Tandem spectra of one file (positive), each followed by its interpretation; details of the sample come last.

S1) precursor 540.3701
504.3496(11) [C33H46NO3+ loss of 2 H2O]
380.1828(6)
340.2723(8)
339.2687(21) [C24H35O+]
321.2586(16) [C24H33+]
229.1587(9) [C16H21O+]
211.1489(8) [C16H19+]
167.0900(8)
166.0866(100) [C9H12NO2+]
165.0914(7)
149.1326(6) [C11H17+]
147.1171(8) [C11H15+]
142.9391(18)
135.1173(12) [C10H15+]
121.0846(9)
120.0811(73) [C8H10N+]
91.8885(10)
64.9780(11)
Call: [M+H]+ of C33H49NO5. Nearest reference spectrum Phenylalanine conjugated chenodeoxycholic acid, CC(CCC(=O)NC(Cc1ccccc1)C(=O)O)C1CCC2C3C(O)CC4CC(O)CCC4(C)C3CCC12C; the fit is partial, so an isomer is as likely. Ambiguous: Phe-DCA (CC(CCC(=O)NC(Cc1ccccc1)C(=O)O)C1CCC2C3CCC4CC(O)CCC4(C)C3CC(O)C12C) fits too. Eluted at 5.3 min.

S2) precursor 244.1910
227.2010(6)
227.1839(13)
226.1804(100) [C13H24NO2+ loss of H2O]
208.1701(10) [C13H22NO+ loss of 2 H2O]
191.1801(10)
181.1594(6) [C12H21O+ loss of CH5NO2]
180.1750(23) [C12H22N+ loss of CH2O2 + H2O]
179.9816(10)
163.1484(15) [C12H19+ loss of CH7NO3]
151.1484(7) [C11H19+ loss of C2H7NO3]
135.1174(8) [C10H15+ loss of C3H11NO3]
121.1016(9) [C9H13+ loss of C4H13NO3]
109.1014(7) [C8H13+ loss of C5H13NO3]
107.0858(8) [C8H11+ loss of C5H15NO3]
95.0856(13) [C7H11+ loss of C6H15NO3]
93.0699(6) [C7H9+ loss of C6H17NO3]
83.0857(11) [C6H11+ loss of C7H15NO3]
81.0701(11) [C6H9+ loss of C7H17NO3]
Call: C13H26NO3+; most likely C13H25NO3 as [M+H]+. No structure assigned. Confidence 0.94. Eluted at 4.9 min.
Chance of each structure for C13H25NO3 [M+H]+: 13-amino-13-oxotridecanoic acid, NC(=O)CCCCCCCCCCCC(=O)O (in silico) (21%); none of these (79%)

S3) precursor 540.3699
504.3469(14) [C33H46NO3+ loss of 2 H2O]
339.2682(12) [C24H35O+]
321.2577(9) [C24H33+]
248.1283(5) [C14H18NO3+]
199.1487(4) [C15H19+]
167.0898(7)
166.0865(100) [C9H12NO2+]
161.1326(9) [C12H17+]
159.1175(5) [C12H15+]
149.1329(8) [C11H17+]
147.1172(5) [C11H15+]
142.9390(18)
121.1016(6)
121.0844(6)
120.0811(92) [C8H10N+]
107.0859(6) [C8H11+]
91.8880(6)
81.0701(6) [C6H9+]
Call: [M+H]+ of C33H49NO5. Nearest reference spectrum Phenylalanine conjugated chenodeoxycholic acid, CC(CCC(=O)NC(Cc1ccccc1)C(=O)O)C1CCC2C3C(O)CC4CC(O)CCC4(C)C3CCC12C; the fit is partial, so an isomer is as likely. The isomer Phe-HDCA (CC(CCC(=O)NC(Cc1ccccc1)C(=O)O)C1CCC2C3CC(O)C4CC(O)CCC4(C)C3CCC12C) fits about as well. Eluted at 4.6 min.

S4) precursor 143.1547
143.1547(21) [C8H19N2+ precursor]
121.9664(85)
116.9722(7)
115.1188(5)
114.1154(73)
103.9557(19)
101.1156(5)
100.1122(100) [C6H14N+ loss of C2H5N]
98.0966(27) [C6H12N+ loss of C2H7N]
98.0603(5)
88.0233(7)
86.0966(5) [C5H12N+ loss of C3H7N]
85.0762(7) [C4H9N2+ loss of C4H10]
84.9599(24)
79.0181(13)
72.0811(50) [C4H10N+ loss of C4H9N]
70.0655(5) [C4H8N+ loss of C4H11N]
62.9295(10)
Call: Composition C8H19N2+; not identified further. Confidence 0.90. Eluted at 5.3 min.

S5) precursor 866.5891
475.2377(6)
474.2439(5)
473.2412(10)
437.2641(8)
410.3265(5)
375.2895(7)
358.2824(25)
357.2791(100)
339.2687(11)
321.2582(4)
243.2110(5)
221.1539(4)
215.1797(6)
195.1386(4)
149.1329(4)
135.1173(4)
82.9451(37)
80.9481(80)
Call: Unknown. Eluted at 4.9 min.

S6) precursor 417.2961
400.2884(6)
399.2856(24) [C21H39N2O5+ loss of H2O]
381.2749(10) [C21H37N2O4+ loss of 2 H2O]
313.2569(7)
312.2535(35) [C18H34NO3+ loss of C3H7NO3]
285.2621(5)
284.2585(24) [C17H34NO2+ loss of C4H7NO4]
266.2480(21) [C17H32NO+ loss of C4H9NO5]
237.2213(5) [C16H29O+ loss of C5H12N2O5]
163.0714(10) [C5H11N2O4+]
146.0645(4)
145.0611(100) [C5H9N2O3+]
116.0345(16) [C4H6NO3+]
106.0500(59) [C3H8NO3+]
97.1013(5) [C7H13+]
83.0857(5) [C6H11+]
81.0701(5) [C6H9+]
60.0449(12) [C2H6NO+]
Call: C21H41N2O6+; most likely C21H40N2O6 as [M+H]+. No structure assigned. Confidence 1.00. Eluted at 5.1 min.
Chance of each structure for C21H40N2O6 [M+H]+: CCCCCCCCCCCCCC(O)CC(=O)NCC(=O)NC(CO)C(=O)O (in silico) (15%); CC(C)CCCCCCCCCCC(O)CC(=O)NCC(=O)NC(CO)C(=O)O (in silico) (6%); none of these (79%)

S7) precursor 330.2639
295.2270(43) [C18H31O3+ loss of H2O + NH3]
277.2165(100) [C18H29O2+ loss of 2 H2O + NH3]
189.1126(57) [C9H17O4+ loss of C9H19N]
173.1177(53) [C9H17O3+ loss of C9H19NO]
155.1069(36) [C9H15O2+ loss of C9H21NO2]
139.1122(33) [C9H15O+ loss of C9H21NO3]
125.0965(69) [C8H13O+]
121.1015(44) [C9H13+]
109.1014(74) [C8H13+]
107.0858(47) [C8H11+]
97.1013(58) [C7H13+]
95.0856(60) [C7H11+]
93.0700(53) [C7H9+]
83.0857(39) [C6H11+]
81.0701(94) [C6H9+]
71.0859(38) [C5H11+]
69.0702(37) [C5H9+]
67.0546(90) [C5H7+]
Call: Composition C18H36NO4+; not identified further. Confidence 1.00. Eluted at 4.8 min.

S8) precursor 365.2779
365.2778(100) [C19H38N2NaO3+ precursor]
362.3938(3)
308.2754(10)
307.2724(55) [C17H36N2NaO+ loss of C2H2O2]
307.1703(3)
263.2176(10)
262.2144(48) [C15H29NNaO+ loss of C4H9NO2]
240.2323(32) [C15H30NO+ loss of C4H8NNaO2]
207.0911(3)
130.9075(2)
126.0529(68) [C4H9NNaO2+]
118.8491(2)
109.1010(3) [C8H13+]
92.8767(2)
91.8892(6)
90.9767(4)
76.0805(2)
72.0812(4) [C4H10N+]
Call: Lauramidopropyl betaine, CCCCCCCCCCCC(=O)NCCC[N+](C)(C)CC(=O)[O-] or a close isomer (C19H38N2O3, [M+Na]+). Class: Carboxylic acids and derivatives. Confidence 0.92. Eluted at 4.2 min.
Chance of each structure for C19H38N2O3 [M+Na]+: Lauramidopropyl betaine, CCCCCCCCCCCC(=O)NCCC[N+](C)(C)CC(=O)[O-] (92%); none of these (8%)

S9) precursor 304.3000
304.3001(100) [C21H38N+ precursor]
213.2412(3)
212.2377(24) [C14H30N+ loss of C7H8]
92.0577(3)
91.8910(2)
91.8880(3)
91.0543(46) [C7H7+]
58.0656(15) [C3H8N+]
Call: Benzododecinium, CCCCCCCCCCCC[N+](C)(C)Cc1ccccc1 or a close isomer (C21H38N, [M]+). Confidence 0.95. Eluted at 5.0 min.
Chance of each structure for C21H38N [M]+: Benzododecinium, CCCCCCCCCCCC[N+](C)(C)Cc1ccccc1 (95%); none of these (5%)

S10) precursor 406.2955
390.2725(5)
389.2691(18) [C24H37O4+ loss of NH3]
372.2619(27)
371.2585(100) [C24H35O3+ loss of H2O + NH3]
354.2515(5)
353.2479(20) [C24H33O2+ loss of 2 H2O + NH3]
335.2373(10) [C24H31O+ loss of H9NO3]
326.2564(19)
325.2530(72) [C23H33O+ loss of CH7NO3]
307.2424(9) [C23H31+ loss of CH9NO4]
213.1642(5) [C16H21+ loss of C8H19NO4]
211.1486(4)
199.1488(4) [C15H19+]
165.1277(5) [C11H17O+]
161.1327(5) [C12H17+]
148.1206(4)
147.1172(33) [C11H15+]
145.1016(12) [C11H13+]
Call: Composition C24H40NO4+; not identified further. Class: Steroids and steroid derivatives. Confidence 1.00. Eluted at 4.8 min.

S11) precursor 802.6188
410.3267(4) [C24H44NO4+]
375.2896(6) [C24H39O3+]
358.2823(25)
357.2790(100) [C24H37O2+]
339.2684(12) [C24H35O+]
321.2578(4)
247.1694(4) [C16H23O2+]
243.2108(4) [C18H27+]
229.1952(3)
221.1537(5) [C14H21O2+]
215.1795(6) [C16H23+]
195.1384(5) [C12H19O2+]
189.1642(4)
175.1484(4)
161.1325(3)
149.1327(4)
135.1171(5) [C10H15+]
81.0700(3)
Call: Composition C48H84NO8+; not identified further. Another ion of the same compound would help confirm this. Confidence 0.92. Eluted at 4.9 min.

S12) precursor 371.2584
371.2584(42) [C24H35O3+ precursor]
355.2637(18)
353.2481(21) [C24H33O2+ loss of H2O]
335.2375(12) [C24H31O+ loss of 2 H2O]
326.2563(27)
325.2528(99) [C23H33O+ loss of CH2O2]
307.2422(17) [C23H31+ loss of CH2O2 + H2O]
213.1641(12) [C16H21+ loss of C8H14O3]
211.1487(9) [C16H19+ loss of C8H16O3]
199.1487(15) [C15H19+ loss of C9H16O3]
161.1327(13) [C12H17+]
159.1171(11) [C12H15+]
148.1206(12)
147.1172(100) [C11H15+]
145.1016(45) [C11H13+]
133.1016(10) [C10H13+]
107.0858(12) [C8H11+]
105.0701(11) [C8H9+]
Call: Composition C24H35O3+; not identified further. Confidence 1.00. Eluted at 4.8 min.

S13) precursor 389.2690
372.2619(14)
371.2584(54) [C24H35O3+ loss of H2O]
355.2636(24)
353.2480(27) [C24H33O2+ loss of 2 H2O]
335.2373(14) [C24H31O+ loss of 3 H2O]
326.2563(29)
325.2529(100) [C23H33O+ loss of CH2O2 + H2O]
309.2580(34) [C23H33+ loss of CH4O4]
307.2425(15) [C23H31+ loss of CH6O4]
213.1642(14) [C16H21+ loss of C8H16O4]
211.1485(10) [C16H19+ loss of C8H18O4]
199.1486(15) [C15H19+ loss of C9H18O4]
161.1327(11) [C12H17+]
159.1171(11) [C12H15+]
149.0237(50) [C8H5O3+]
147.1172(83) [C11H15+]
145.1016(47) [C11H13+]
133.1016(10) [C10H13+]
Call: Composition C24H37O4+; not identified further. Confidence 1.00. May be an in-source fragment of S10. Eluted at 4.8 min.

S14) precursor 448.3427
431.3355(13)
430.3322(48) [C27H44NO3+ loss of H2O]
364.1883(10)
342.2885(9)
341.2842(16) [C24H37O+ loss of C3H9NO3]
323.2739(24) [C24H35+ loss of C3H11NO4]
320.2601(8) [C20H34NO2+ loss of C7H12O2]
227.1799(6) [C17H23+]
213.1642(9) [C16H21+]
187.1485(6) [C14H19+]
149.1330(7) [C11H17+]
135.1171(10) [C10H15+]
121.1013(7) [C9H13+]
95.0858(8) [C7H11+]
90.0551(100) [C3H8NO2+]
89.0598(15)
81.0702(8) [C6H9+]
62.0605(33) [C2H8NO+]
Call: Composition C27H46NO4+; not identified further. Confidence 1.00. Eluted at 5.2 min.

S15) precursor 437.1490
236.1017(9)
235.0979(75) [C14H11N4+ from *Cc1ccc(-c2ccccc2-c2nn[nH]n2)cc1]
208.0955(13)
207.0921(100) [C14H11N2+]
206.0843(14) [C14H10N2+•]
203.0588(9) [C8H12ClN2O2+ from *n1c(CCCC)nc(Cl)c1C(=O)O]
192.0686(4)
190.0656(28) [C14H8N+]
181.0844(3)
180.0811(28) [C13H10N+]
178.0780(7)
153.0701(6) [C12H9+]
Call: Losartan carboxylic acid, C22H21ClN6O2, [M+H]+, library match (level 2). SMILES CCCCc1nc(Cl)c(C(=O)O)n1Cc1ccc(-c2ccccc2-c2nn[nH]n2)cc1 A positional isomer or stereoisomer could give the same spectrum. Eluted at 4.3 min.

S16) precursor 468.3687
416.3242(13)
415.3210(36) [C27H43O3+ loss of 2 H2O + NH3]
398.3138(32)
397.3104(100) [C27H41O2+ loss of H9NO3]
379.2998(5) [C27H39O+ loss of H11NO4]
255.2110(6) [C19H27+]
241.1952(6) [C18H25+]
227.1797(6) [C17H23+]
213.1642(9) [C16H21+]
159.1170(9) [C12H15+]
147.1172(6) [C11H15+]
145.1015(10) [C11H13+]
119.0858(4) [C9H11+]
109.1014(4) [C8H13+]
105.0701(4) [C8H9+]
97.1013(5) [C7H13+]
95.0856(5) [C7H11+]
81.0701(4) [C6H9+]
Call: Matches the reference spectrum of trihydroxycholestanoic acid. Formula C27H46O5, ion [M+NH4]+, structure CC(CCCC(C)C1CCC2C3C(O)CC4CC(O)CCC4(C)C3CC(O)C12C)C(=O)O. Eluted at 5.0 min.

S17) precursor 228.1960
212.1652(12) [C12H22NO2+ loss of CH4]
209.1653(12)
193.1594(31) [C13H21O+ loss of H2O + NH3]
175.1486(58) [C13H19+ loss of 2 H2O + NH3]
133.1017(20) [C10H13+ loss of C3H13NO2]
119.0858(15) [C9H11+ loss of C4H15NO2]
109.1015(66) [C8H13+ loss of C5H13NO2]
107.0857(12) [C8H11+ loss of C5H15NO2]
101.1157(13)
100.1122(52) [C6H14N+ loss of C7H12O2]
97.1013(33) [C7H13+ loss of C6H13NO2]
95.0856(100) [C7H11+ loss of C6H15NO2]
93.0701(15) [C7H9+ loss of C6H17NO2]
83.0858(33) [C6H11+ loss of C7H15NO2]
81.0701(35) [C6H9+ loss of C7H17NO2]
69.0703(18) [C5H9+ loss of C8H17NO2]
67.0547(31) [C5H7+ loss of C8H19NO2]
55.0548(25) [C4H7+ loss of C9H19NO2]
Call: Composition C13H26NO2+; not identified further. Confidence 1.00. Eluted at 4.7 min.

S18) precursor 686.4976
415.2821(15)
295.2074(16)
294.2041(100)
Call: No annotation. Eluted at 5.0 min.

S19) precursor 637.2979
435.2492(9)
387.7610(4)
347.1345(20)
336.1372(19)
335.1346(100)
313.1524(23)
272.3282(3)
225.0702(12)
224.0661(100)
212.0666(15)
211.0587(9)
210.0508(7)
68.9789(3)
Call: No confident match or formula. Eluted at 4.5 min.

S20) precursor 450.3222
415.3043(37)
414.3371(27)
414.3008(100) [C26H40NO3+ loss of 2 H2O]
339.2687(47) [C24H35O+ loss of C2H9NO4]
321.2579(30) [C24H33+ loss of C2H11NO5]
215.1796(23) [C16H23+]
211.1483(17) [C16H19+]
201.1644(18) [C15H21+]
161.1328(16) [C12H17+]
158.0815(16) [C7H12NO3+]
149.1329(14) [C11H17+]
147.1172(18) [C11H15+]
135.1172(25) [C10H15+]
121.1016(16) [C9H13+]
107.0858(14) [C8H11+]
76.0760(22)
76.0396(40) [C2H6NO2+]
58.0657(20)
Call: C26H43NO5, [M+H]+: Glycoursodeoxycholic acid or an isomer (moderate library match). C12C(O)CC3CC(O)CCC3(C)C1CCC1(C)C(C(C)CCC(=O)NCC(=O)O)CCC21 Ambiguous: glycodeoxycholic acid (CC(CCC(=O)NCC(=O)O)C1CCC2C3CCC4CC(O)CCC4(C)C3CC(O)C12C) fits too. Eluted at 4.4 min.

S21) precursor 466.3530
431.3139(19)
415.3223(13)
414.3082(24)
413.3052(64) [C27H41O3+ loss of 2 H2O + NH3]
412.2931(32)
396.2986(39)
395.2948(100) [C27H39O2+ loss of H9NO3]
287.2010(15)
253.1952(15) [C19H25+]
184.0737(15) [C9H12O4+•]
156.0771(36)
151.0759(12) [C9H11O2+]
145.1015(20) [C11H13+]
133.1016(14) [C10H13+]
110.0715(40)
109.1014(10) [C8H13+]
97.1014(12) [C7H13+]
95.0856(15) [C7H11+]
Call: Composition C27H48NO5+; not identified further. Confidence 0.96. Eluted at 4.8 min.

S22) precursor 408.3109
391.2845(22) [C24H39O4+ loss of NH3]
374.2773(22)
373.2740(79) [C24H37O3+ loss of H2O + NH3]
356.2668(22)
355.2634(76) [C24H35O2+ loss of 2 H2O + NH3]
338.2562(7)
337.2527(25) [C24H33O+ loss of H9NO3]
319.2422(8)
310.2612(26)
309.2578(100) [C23H33+ loss of CH9NO4]
215.1796(12) [C16H23+ loss of C8H19NO4]
213.1642(7) [C16H21+ loss of C8H21NO4]
201.1643(6) [C15H21+]
199.1487(7) [C15H19+]
149.1327(14) [C11H17+]
147.1171(7) [C11H15+]
145.1015(40) [C11H13+]
109.1014(6) [C8H13+]
Call: C24H38O4, [M+NH4]+: 12-Ketolithocholic acid or an isomer (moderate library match). CC(CCC(=O)O)C1CCC2C3CCC4CC(O)CCC4(C)C3CC(=O)C12C. Eluted at 4.7 min.

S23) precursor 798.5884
392.2879(27)
391.2846(100) [C24H39O4+]
374.2773(24)
373.2740(90) [C24H37O3+]
356.2668(16)
355.2634(64) [C24H35O2+]
338.2563(4)
337.2527(20) [C24H33O+]
319.2422(5) [C24H31+]
310.2612(17)
309.2579(74) [C23H33+]
255.1745(3)
245.1536(4) [C16H21O2+]
215.1796(5) [C16H23+]
201.1643(3)
149.1327(7) [C11H17+]
145.1015(16) [C11H13+]
Call: Composition C48H80NO8+; not identified further. Another ion of the same compound would help confirm this. Confidence 0.96. Eluted at 4.7 min.

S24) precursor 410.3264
358.2824(31)
357.2790(100) [C24H37O2+ loss of 2 H2O + NH3]
339.2685(14) [C24H35O+ loss of H9NO3]
321.2579(8) [C24H33+ loss of H11NO4]
247.1694(8)
221.1537(8) [C14H21O2+ loss of C10H23NO2]
215.1796(12) [C16H23+ loss of C8H21NO4]
195.1385(8) [C12H19O2+]
175.1485(7) [C13H19+]
161.1326(9) [C12H17+]
149.1327(9) [C11H17+]
147.1172(8) [C11H15+]
135.1171(12) [C10H15+]
121.1014(8) [C9H13+]
109.1013(7) [C8H13+]
107.0857(6) [C8H11+]
95.0856(9) [C7H11+]
81.0701(10) [C6H9+]
Call: Deoxycholic acid, C24H40O4, [M+NH4]+, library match (level 2). SMILES CC(CCC(=O)O)C1CCC2C3CCC4CC(O)CCC4(C)C3CC(O)C12C The spectrum does not separate it from ChenoDeoxyCholic acid (CC(CCC(=O)O)C1CCC2C3C(O)CC4CC(O)CCC4(C)C3CCC12C). Eluted at 4.9 min.

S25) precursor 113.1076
113.1075(47) [C6H13N2+ precursor]
96.0809(100) [C6H10N+ loss of NH3]
96.0445(5)
91.8895(4)
86.0602(8)
85.0761(15) [C4H9N2+ loss of C2H4]
80.0346(14)
79.0545(8)
72.9374(8)
72.0811(36) [C4H10N+ loss of C2H3N]
71.0294(60)
70.0655(89) [C4H8N+ loss of C2H5N]
69.0702(4) [C5H9+ loss of CH4N2]
69.0451(5) [C3H5N2+ loss of C3H8]
68.0499(6) [C4H6N+ loss of C2H7N]
58.0656(18) [C3H8N+ loss of C3H5N]
56.0500(5) [C3H6N+ loss of C3H7N]
55.0548(4) [C4H7+ loss of C2H6N2]
Call: Composition C6H13N2+; not identified further. Confidence 1.00. Eluted at 4.4 min.

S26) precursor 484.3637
432.3195(7)
431.3158(36) [C27H43O4+ loss of 2 H2O + NH3]
414.3088(38)
413.3054(100) [C27H41O3+ loss of H9NO3]
367.3002(14) [C26H39O+ loss of CH11NO5]
255.2109(11) [C19H27+]
213.1642(11) [C16H21+]
159.1169(8) [C12H15+]
147.1173(7) [C11H15+]
145.1339(36)
145.1017(8) [C11H13+]
135.1172(7) [C10H15+]
128.1073(21)
107.0859(9) [C8H11+]
101.0599(8) [C5H9O2+]
95.0858(9) [C7H11+]
91.8883(8)
81.0701(8) [C6H9+]
Call: Composition C27H50NO6+; not identified further. Confidence 0.99. Eluted at 4.5 min.

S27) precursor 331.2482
296.2307(21)
295.2270(100) [C18H31O3+ loss of 2 H2O]
277.2168(60) [C18H29O2+ loss of 3 H2O]
185.1175(31)
173.1177(39)
165.1278(25) [C11H17O+ loss of C7H18O4]
155.1069(35)
147.1171(22) [C11H15+ loss of C7H20O5]
139.1122(36) [C9H15O+ loss of C9H20O4]
121.1015(42) [C9H13+]
113.0963(46) [C7H13O+]
109.1014(30) [C8H13+]
95.0856(44) [C7H11+]
93.0700(22) [C7H9+]
85.1013(64) [C6H13+]
81.0701(33) [C6H9+]
69.0703(29) [C5H9+]
67.0546(29) [C5H7+]
Call: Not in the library, but it fragments like FA 18:1;O2 offset by +15.9949 = +O. Likely C18H34O5, observed as [M+H]+. The formula is firmer than the structure. Eluted at 4.4 min.

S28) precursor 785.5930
358.2823(25)
357.2790(100) [C24H37O2+]
339.2684(15) [C24H35O+]
321.2577(6) [C24H33+]
247.1694(4) [C16H23O2+]
243.2108(5) [C18H27+]
229.1952(4)
221.1537(5) [C14H21O2+]
215.1796(8) [C16H23+]
195.1385(6) [C12H19O2+]
189.1642(4) [C14H21+]
175.1484(4) [C13H19+]
161.1326(4) [C12H17+]
149.1327(5) [C11H17+]
147.1171(4) [C11H15+]
135.1171(6) [C10H15+]
95.0856(4)
81.0700(5) [C6H9+]
Call: Composition C48H81O8+; not identified further. Class: Steroids and steroid derivatives. Confidence 1.00. Eluted at 4.9 min.
Chance of each structure for C24H40O4 [2M+H]+: Deoxycholic acid, CC(CCC(=O)O)C1CCC2C3CCC4CC(O)CCC4(C)C3CC(O)C12C (30%); ChenoDeoxyCholic acid, CC(CCC(=O)O)C1CCC2C3C(O)CC4CC(O)CCC4(C)C3CCC12C (13%); Hyodeoxycholic acid, CC(CCC(=O)O)C1CCC2C3CC(O)C4CC(O)CCC4(C)C3CCC12C (5%); CC(CCC(=O)O)C1CCC2C3CCC4CC(O)CCC4(C)C3C(O)CC12C (4%); 1beta,3alpha-Dihydroxy-5beta-cholan-24-oic Acid, CC(CCC(=O)O)C1CCC2C3CCC4CC(O)CC(O)C4(C)C3CCC12C (3%); none of these (45%)

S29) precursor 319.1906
319.1901(8) [C19H27O4+ precursor]
302.1834(6)
301.1802(23) [C19H25O3+ loss of H2O]
284.1729(5)
283.1694(22) [C19H23O2+ loss of 2 H2O]
255.1745(5) [C18H23O+ loss of CH2O2 + H2O]
205.1227(5) [C13H17O2+ loss of C6H10O2]
204.1104(4)
203.1073(23) [C13H15O2+ loss of C6H12O2]
191.1071(5) [C12H15O2+ loss of C7H12O2]
189.0914(8) [C12H13O2+ loss of C7H14O2]
177.0914(9) [C11H13O2+ loss of C8H14O2]
166.0947(10)
165.0913(100) [C10H13O2+ loss of C9H14O2]
149.0964(13) [C10H13O+ loss of C9H14O3]
137.0965(4) [C9H13O+ loss of C10H14O3]
125.0965(6) [C8H13O+ loss of C11H14O3]
93.0700(4) [C7H9+]
Call: Composition C19H27O4+; not identified further. Confidence 1.00. Eluted at 4.3 min.

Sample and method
Organism or sample type: Homo sapiens
Acquired on: Q Exactive
Study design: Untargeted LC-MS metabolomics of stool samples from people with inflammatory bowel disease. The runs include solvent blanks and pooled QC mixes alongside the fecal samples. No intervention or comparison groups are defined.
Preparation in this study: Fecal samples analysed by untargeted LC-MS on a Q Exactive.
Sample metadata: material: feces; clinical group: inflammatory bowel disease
Data set: IBD Stool Samples Metabolomics
